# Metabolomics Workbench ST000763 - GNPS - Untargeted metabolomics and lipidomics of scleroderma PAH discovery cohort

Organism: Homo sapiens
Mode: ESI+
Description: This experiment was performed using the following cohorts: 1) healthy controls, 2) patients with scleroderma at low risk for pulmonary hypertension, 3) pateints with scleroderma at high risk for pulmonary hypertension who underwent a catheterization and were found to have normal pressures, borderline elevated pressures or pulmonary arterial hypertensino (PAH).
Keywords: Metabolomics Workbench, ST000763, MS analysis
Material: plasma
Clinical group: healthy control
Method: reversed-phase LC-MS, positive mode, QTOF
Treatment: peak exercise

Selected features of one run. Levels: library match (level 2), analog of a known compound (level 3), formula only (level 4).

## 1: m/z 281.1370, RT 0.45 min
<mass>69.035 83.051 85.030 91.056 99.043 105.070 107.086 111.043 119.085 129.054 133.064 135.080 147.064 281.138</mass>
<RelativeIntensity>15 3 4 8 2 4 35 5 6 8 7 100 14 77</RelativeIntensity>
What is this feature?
Ion formula C15H21O5+; adduct and structure open.
Fragment ions: 105.070: C8H9+; 107.086: C8H11+; 111.043: C6H7O2+; 119.085: C9H11+; 135.080: C9H11O+; 147.064: C6H11O4+; 281.138: precursor

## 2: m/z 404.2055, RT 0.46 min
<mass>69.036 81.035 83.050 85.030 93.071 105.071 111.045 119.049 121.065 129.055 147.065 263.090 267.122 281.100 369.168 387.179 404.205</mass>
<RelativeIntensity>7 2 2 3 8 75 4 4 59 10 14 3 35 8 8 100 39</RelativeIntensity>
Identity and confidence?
C22H30NO6+; most likely C22H26O6 as [M+NH4]+. No structure assigned.
Fragment ions: 93.071: C7H9+; 105.071: C8H9+; 111.045: C6H7O2+; 121.065: C8H9O+; 129.055: C6H9O3+; 147.065: C6H11O4+; 267.122: C14H19O5+; 369.168: C22H25O5+ (H2O + NH3 lost); 387.179: C22H27O6+ (NH3 lost); 404.205: precursor
Chance of each structure for C22H26O6 [M+NH4]+: Cc1ccc(C2OC3COC(c4ccc(C)cc4)OC3C(C(O)CO)O2)cc1 (47%); Cc1cccc(C2OC3COC(c4cccc(C)c4)OC3C(C(O)CO)O2)c1 (6%); Cc1ccccc1C1OC2COC(c3ccccc3C)OC2C(C(O)CO)O1 (5%); Cc1ccc(C2OCC(C3OC(c4ccc(C)cc4)OC3C(O)CO)O2)cc1 (4%); none of these (38%)

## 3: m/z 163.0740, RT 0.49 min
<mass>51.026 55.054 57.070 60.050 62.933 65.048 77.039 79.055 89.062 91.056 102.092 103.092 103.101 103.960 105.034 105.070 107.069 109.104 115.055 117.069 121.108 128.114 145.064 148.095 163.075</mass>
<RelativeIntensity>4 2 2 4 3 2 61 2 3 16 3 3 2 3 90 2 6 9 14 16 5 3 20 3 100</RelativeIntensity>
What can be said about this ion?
Ion formula C10H11O2+; adduct and structure open. Possibly formed in the source.
Fragment ions: 77.039: C6H5+ (C4H6O2 lost); 105.034: C7H5O+ (C3H6O lost); 117.069: C9H9+ (CH2O2 lost); 145.064: C10H9O+ (H2O lost); 163.075: precursor

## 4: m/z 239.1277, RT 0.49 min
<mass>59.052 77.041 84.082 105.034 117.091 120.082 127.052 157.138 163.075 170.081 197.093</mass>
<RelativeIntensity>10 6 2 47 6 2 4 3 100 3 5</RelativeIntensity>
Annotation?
C13H19O4+; most likely C13H18O4 as [M+H]+. No structure assigned. Class: Benzene and substituted derivatives.
Fragment ions: 105.034: C7H5O+; 117.091: C6H13O2+; 163.075: C10H11O2+ (C3H8O2 lost)
Chance of each structure for C13H18O4 [M+H]+: 1-(2-hydroxypropoxy)propan-2-yl benzoate, CC(O)COCC(C)OC(=O)c1ccccc1 (18%); 1-(1-hydroxypropan-2-yloxy)propan-2-yl benzoate, CC(CO)OCC(C)OC(=O)c1ccccc1 (5%); 2-(2-hydroxypropoxy)propyl benzoate, CC(O)COC(C)COC(=O)c1ccccc1 (3%); 3-(3-hydroxypropoxy)propyl benzoate, O=C(OCCCOCCCO)c1ccccc1 (3%); none of these (71%)

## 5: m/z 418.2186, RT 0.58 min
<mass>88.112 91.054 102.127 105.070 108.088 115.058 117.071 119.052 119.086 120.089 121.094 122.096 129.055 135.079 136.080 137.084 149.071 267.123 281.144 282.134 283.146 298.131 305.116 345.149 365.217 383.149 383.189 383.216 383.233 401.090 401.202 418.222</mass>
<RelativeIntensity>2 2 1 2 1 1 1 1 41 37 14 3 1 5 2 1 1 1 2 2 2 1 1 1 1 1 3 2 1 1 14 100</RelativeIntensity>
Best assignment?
Unknown.

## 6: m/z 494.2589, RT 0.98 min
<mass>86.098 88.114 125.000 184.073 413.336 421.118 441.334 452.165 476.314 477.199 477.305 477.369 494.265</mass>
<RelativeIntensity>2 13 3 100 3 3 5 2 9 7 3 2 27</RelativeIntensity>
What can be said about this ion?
Not annotated.

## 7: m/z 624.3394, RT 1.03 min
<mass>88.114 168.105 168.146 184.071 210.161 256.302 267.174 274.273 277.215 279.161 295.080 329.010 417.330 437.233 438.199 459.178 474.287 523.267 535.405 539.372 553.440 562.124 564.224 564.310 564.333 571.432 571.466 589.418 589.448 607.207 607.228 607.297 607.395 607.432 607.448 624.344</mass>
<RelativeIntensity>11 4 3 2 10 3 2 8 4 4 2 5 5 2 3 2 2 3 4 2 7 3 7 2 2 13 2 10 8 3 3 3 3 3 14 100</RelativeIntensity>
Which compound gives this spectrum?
No annotation.

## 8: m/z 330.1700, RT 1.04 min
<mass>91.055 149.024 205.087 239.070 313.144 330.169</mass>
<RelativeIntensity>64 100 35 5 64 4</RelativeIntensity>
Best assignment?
[M+NH4]+ of C19H20O4: Benzyl butyl phthalate, CCCCOC(=O)c1ccccc1C(=O)OCc1ccccc1, or an isomer much like it. Class: Benzene and substituted derivatives.
Fragment ions: 91.055: C7H7+; 149.024: C8H5O3+; 205.087: C12H13O3+; 313.144: C19H21O4+ (NH3 lost); 330.169: precursor
Chance of each structure for C19H20O4 [M+NH4]+: Benzyl butyl phthalate, CCCCOC(=O)c1ccccc1C(=O)OCc1ccccc1 (99%); none of these (1%)

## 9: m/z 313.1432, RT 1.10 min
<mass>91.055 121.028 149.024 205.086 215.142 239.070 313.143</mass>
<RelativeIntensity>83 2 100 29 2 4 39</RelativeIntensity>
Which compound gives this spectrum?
Ion formula C19H21O4+; adduct and structure open. Class: Benzene and substituted derivatives.
Fragment ions: 91.055: C7H7+; 149.024: C8H5O3+; 205.086: C12H13O3+; 313.143: precursor

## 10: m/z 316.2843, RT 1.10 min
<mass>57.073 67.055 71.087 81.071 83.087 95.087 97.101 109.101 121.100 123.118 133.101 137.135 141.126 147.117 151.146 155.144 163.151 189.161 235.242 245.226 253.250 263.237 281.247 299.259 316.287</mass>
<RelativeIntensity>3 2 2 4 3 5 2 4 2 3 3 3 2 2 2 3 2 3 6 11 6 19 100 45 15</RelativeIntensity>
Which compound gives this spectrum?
C18H38NO3+; most likely C18H34O3 as [M+NH4]+. No structure assigned. Class: Fatty Acyls.
Fragment ions: 235.242: C17H31+ (CH7NO3 lost); 245.226: C18H29+ (H9NO3 lost); 263.237: C18H31O+ (2 H2O + NH3 lost); 281.247: C18H33O2+ (H2O + NH3 lost); 299.259: C18H35O3+ (NH3 lost); 316.287: precursor
Chance of each structure for C18H34O3 [M+NH4]+: 10-Oxooctadecanoic acid, CCCCCCCCC(=O)CCCCCCCCC(=O)O (19%); FA 18:1+1O, CCCCCCCCC1OC1CCCCCCCC(=O)O (13%); 9-Oxooctadecanoic acid, CCCCCCCCCC(=O)CCCCCCCC(=O)O (10%); 8-oxo-octadecanoic acid, CCCCCCCCCCC(=O)CCCCCCC(=O)O (3%); 12-Oxooctadecanoic acid, CCCCCCC(=O)CCCCCCCCCCC(=O)O (3%); none of these (52%)

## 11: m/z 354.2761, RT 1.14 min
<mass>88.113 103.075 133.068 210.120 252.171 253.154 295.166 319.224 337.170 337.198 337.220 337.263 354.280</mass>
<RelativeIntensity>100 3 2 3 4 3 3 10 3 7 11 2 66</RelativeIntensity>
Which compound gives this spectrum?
No confident match or formula.

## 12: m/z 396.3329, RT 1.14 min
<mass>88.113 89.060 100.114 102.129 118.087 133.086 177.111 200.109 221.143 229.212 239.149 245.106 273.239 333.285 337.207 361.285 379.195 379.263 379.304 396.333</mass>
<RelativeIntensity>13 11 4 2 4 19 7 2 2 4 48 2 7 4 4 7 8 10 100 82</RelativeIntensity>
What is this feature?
C20H46NO6+; most likely C20H42O6 as [M+NH4]+. No structure assigned. Class: Organooxygen compounds.
Fragment ions: 89.060: C4H9O2+; 133.086: C6H13O3+; 239.149: C10H23O6+; 379.304: C20H43O6+ (NH3 lost); 396.333: precursor
Chance of each structure for C20H42O6 [M+NH4]+: 2-[2-[2-[2-(2-decoxyethoxy)ethoxy]ethoxy]ethoxy]ethanol, CCCCCCCCCCOCCOCCOCCOCCOCCO (35%); CC(C)CCCCCCCOCCOCCOCCOCCOCCO (11%); CCCCCCC(C)CCOCCOCCOCCOCCOCCO (5%); CCCCC(C)CCCCOCCOCCOCCOCCOCCO (5%); CCCCCCCC(C)COCCOCCOCCOCCOCCO (5%); none of these (39%)

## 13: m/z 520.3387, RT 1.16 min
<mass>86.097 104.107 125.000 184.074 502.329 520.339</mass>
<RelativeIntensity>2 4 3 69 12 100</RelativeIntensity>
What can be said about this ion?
Level 3: LPC 18:2 | C26H50NO7P | [M+H]+. The chain is known only by its carbons and double bonds.
Fragment ions: 104.107: C5H14NO+; 125.000: C2H6O4P+; 184.074: C5H15NO4P+; 502.329: C26H49NO6P+ (H2O lost); 520.339: precursor

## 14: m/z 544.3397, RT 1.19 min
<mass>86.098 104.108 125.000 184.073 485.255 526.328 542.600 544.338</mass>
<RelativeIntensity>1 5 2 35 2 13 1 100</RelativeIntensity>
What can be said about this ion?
Lipid: LPC 20:4 (C28H50NO7P, [M+H]+).
Fragment ions: 104.108: C5H14NO+; 125.000: C2H6O4P+; 184.073: C5H15NO4P+; 526.328: C28H49NO6P+ (H2O lost); 544.338: precursor

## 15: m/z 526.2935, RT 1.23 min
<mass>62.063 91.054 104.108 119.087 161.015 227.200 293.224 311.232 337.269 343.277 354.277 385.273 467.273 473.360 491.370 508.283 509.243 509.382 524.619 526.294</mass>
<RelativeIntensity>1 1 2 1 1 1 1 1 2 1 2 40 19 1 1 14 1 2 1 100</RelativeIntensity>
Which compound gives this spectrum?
[M+H]+ of LPE 22:6, C27H44NO7P (rule-based lipid annotation). The chain is known only by its carbons and double bonds.
Fragment ions: 508.283: C27H43NO6P+ (H2O lost); 526.294: precursor

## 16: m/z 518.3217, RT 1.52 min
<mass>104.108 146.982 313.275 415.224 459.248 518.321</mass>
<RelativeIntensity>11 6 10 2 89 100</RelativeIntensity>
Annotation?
LPC 16:0, C24H50NO7P, [M+Na]+ (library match). Branching and the place of the chain on the backbone are not determined.
Fragment ions: 104.108: C5H14NO+; 146.982: C2H5NaO4P+; 313.275: C19H37O3+; 459.248: C21H41NaO7P+ (C3H9N lost); 518.321: precursor

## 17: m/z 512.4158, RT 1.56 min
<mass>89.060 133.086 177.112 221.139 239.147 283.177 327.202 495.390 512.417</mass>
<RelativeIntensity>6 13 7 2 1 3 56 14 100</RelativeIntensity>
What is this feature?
C26H58NO8+; most likely C26H54O8 as [M+NH4]+. No structure assigned. Class: Organooxygen compounds.
Fragment ions: 89.060: C4H9O2+; 133.086: C6H13O3+; 177.112: C8H17O4+; 283.177: C12H27O7+; 327.202: C14H31O8+; 495.390: C26H55O8+ (NH3 lost); 512.417: precursor
Chance of each structure for C26H54O8 [M+NH4]+: Dodecylheptaglycol, CCCCCCCCCCCCOCCOCCOCCOCCOCCOCCOCCO (18%); CCCCCCCCCCC(C)OCCOCCOCCOCCOCCOCCOCCO (in silico) (7%); CCCCCCCC(CCCC)OCCOCCOCCOCCOCCOCCOCCO (6%); none of these (69%)

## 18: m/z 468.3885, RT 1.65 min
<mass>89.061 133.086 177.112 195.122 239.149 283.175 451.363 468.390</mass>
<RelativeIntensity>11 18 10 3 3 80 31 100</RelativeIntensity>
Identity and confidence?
C24H54NO7+; most likely C24H50O7 as [M+NH4]+. No structure assigned. Class: Organooxygen compounds.
Fragment ions: 283.175: C12H27O7+; 451.363: C24H51O7+ (NH3 lost); 468.390: precursor
Chance of each structure for C24H50O7 [M+NH4]+: Hexaethylene glycol monododecyl ether, CCCCCCCCCCCCOCCOCCOCCOCCOCCOCCO (45%); CCCCCCCCCCC(C)OCCOCCOCCOCCOCCOCCO (in silico) (4%); CCCCCCCC(CCCC)OCCOCCOCCOCCOCCOCCO (3%); none of these (48%)
